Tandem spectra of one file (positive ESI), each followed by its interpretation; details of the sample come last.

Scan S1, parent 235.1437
235.144 (100)[precursor] 175.122 (22)[C11H15N2+ (loss of C2H4O2)] 189.138 (17)[C12H17N2+ (loss of CH2O2)] 193.098 (10)[C10H13N2O2+ (loss of C3H6)]
163.122 (9)[C10H15N2+ (loss of C3H4O2)] 161.107 (8)[C10H13N2+ (loss of C3H6O2)] 220.120 (7)[C12H16N2O2+•] 149.107 (7)[C9H13N2+ (loss of C4H6O2)]
147.091 (6)[C9H11N2+ (loss of C4H8O2)] 133.076 (5)[C8H9N2+]
Annotation?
Likely formula C13H18N2O2 ([M+H]+, ion C13H19N2O2+). Confidence 0.99. Observed at 2.3 min.

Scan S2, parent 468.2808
270.145 (100)[C12H20N3O4+] 173.091 (57)[C7H13N2O3+] 70.067 (15) 171.151 (5)[C9H19N2O+]
72.082 (4) 199.148 (3)
What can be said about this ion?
Likely formula C22H37N5O6 ([M+H]+, ion C22H38N5O6+). Class: Polypeptides. Confidence 0.99. Observed at 2.4 min.
Possible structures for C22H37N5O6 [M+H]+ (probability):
CC(C)C(N)C(=O)NC(C(=O)N1CCCC1C(=O)N1CCCC1C(=O)NCC(=O)O)C(C)C (in silico), p=20%
not listed, p=80%

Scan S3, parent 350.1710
136.074 (100) 70.068 (98) 217.132 (70)[C13H17N2O+] 350.173 (60)[precursor]
207.114 (35)[C11H15N2O2+] 116.069 (32)[C5H10NO2+] 120.080 (30)[C8H10N+] 332.163 (19)
296.099 (14) 91.056 (14)
What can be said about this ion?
Likely formula C17H23N3O5 ([M+H]+, ion C17H24N3O5+). Confidence 0.94. Observed at 2.4 min.

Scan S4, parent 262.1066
91.055 (100)[C7H7+] 198.091 (19)[C13H12NO+ (loss of CH2O2 + H2O)] 170.096 (18)[C12H12N+ (loss of C2H4O4)] 180.081 (13)[C13H10N+ (loss of CH6O4)]
153.068 (11) 181.064 (11)[C13H9O+ (loss of CH7NO3)] 152.064 (11) 65.041 (8)
244.097 (8)[C14H14NO3+ (loss of H2O)] 200.106 (7)[C13H14NO+ (loss of CH2O3)]
Annotation?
Likely formula C14H15NO4 ([M+H]+, ion C14H16NO4+). Confidence 0.93. Observed at 2.4 min.

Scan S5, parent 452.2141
213.123 (100)[C10H17N2O3+] 70.068 (42) 116.071 (17)[C5H10NO2+] 84.046 (16)
129.067 (12)[C5H9N2O2+] 240.099 (12)[C10H14N3O4+] 292.128 (7)[C14H18N3O4+] 337.151 (6)[C15H21N4O5+]
452.210 (6)[precursor] 195.077 (6)[C9H11N2O3+]
What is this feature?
Likely formula C20H29N5O7 ([M+H]+, ion C20H30N5O7+). Class: Polypeptides. Confidence 0.98. Observed at 2.4 min.
Possible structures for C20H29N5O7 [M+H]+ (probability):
NC(=O)CCC(NC(=O)C1CCC(=O)N1)C(=O)N1CCCC1C(=O)N1CCCC1C(=O)O (in silico), p=21%
not listed, p=79%

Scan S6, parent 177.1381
177.139 (100)[precursor] 135.091 (19)[C8H11N2+ (loss of C3H6)] 149.107 (19)[C9H13N2+ (loss of C2H4)] 136.099 (10)[C8H12N2+•]
134.085 (4)[C8H10N2+•] 107.061 (4)[C6H7N2+ (loss of C5H10)] 108.070 (3) 162.081 (2)
80.051 (2) 95.062 (2)
Best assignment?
Likely formula C11H16N2 ([M+H]+, ion C11H17N2+). Confidence 0.97. Observed at 2.4 min.
Possible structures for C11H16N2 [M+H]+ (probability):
1,2,3,4,6,7,8,9-octahydropyrido[1,2-a]benzimidazole, C1CCc2c(nc3n2CCCC3)C1, p=11%
not listed, p=89%

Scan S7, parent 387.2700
387.271 (100)[precursor] 211.155 (22)[C10H19N4O+] 274.186 (19)[C11H24N5O3+] 70.066 (17)[C4H8N+]
370.247 (12)[C17H32N5O4+ (loss of NH3)] 257.162 (10)[C11H21N4O3+] 169.133 (7)[C9H17N2O+] 157.112 (7)
256.177 (6)[C11H22N5O2+] 112.087 (6)[C5H10N3+]
Which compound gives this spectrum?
Likely formula C17H34N6O4 ([M+H]+, ion C17H35N6O4+). Class: Polypeptides. Confidence 0.96. Observed at 2.4 min.
Possible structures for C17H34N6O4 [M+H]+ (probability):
Arg-Val-Ile, CCC(C)C(NC(=O)C(NC(=O)C(N)CCCN=C(N)N)C(C)C)C(=O)O, p=16%
Arg-Val-Leu, CC(C)CC(NC(=O)C(NC(=O)C(N)CCCN=C(N)N)C(C)C)C(=O)O, p=4%
not listed, p=80%

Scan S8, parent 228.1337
141.102 (100)[C7H13N2O+ (loss of C3H5NO2)] 169.097 (63)[C8H13N2O2+ (loss of C2H5NO)] 113.108 (59)[C6H13N2+] 211.108 (48)[C10H15N2O3+ (loss of NH3)]
85.040 (36)[C3H5N2O+] 86.097 (18)[C5H12N+] 113.036 (15) 98.048 (14)
84.082 (9)[C5H10N+] 71.063 (9)
Best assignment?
Likely formula C10H17N3O3 ([M+H]+, ion C10H18N3O3+). Class: Carboxylic acids and derivatives. Confidence 0.87. Observed at 2.5 min.
Possible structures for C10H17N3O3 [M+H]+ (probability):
Cordycedipeptide A, CCC(C)C1NC(=O)C(CC(N)=O)NC1=O, p=39%
CC(C)CC1NC(=O)C(CC(N)=O)NC1=O, p=20%
not listed, p=41%

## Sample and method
Source given for the study: vinegar
Instrument: Agilent 5977B,  TripleTOF5600
Material: commercial vinegar
Dataset: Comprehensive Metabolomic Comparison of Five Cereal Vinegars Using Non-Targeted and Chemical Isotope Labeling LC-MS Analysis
Tags: GC-MS, LC-MS
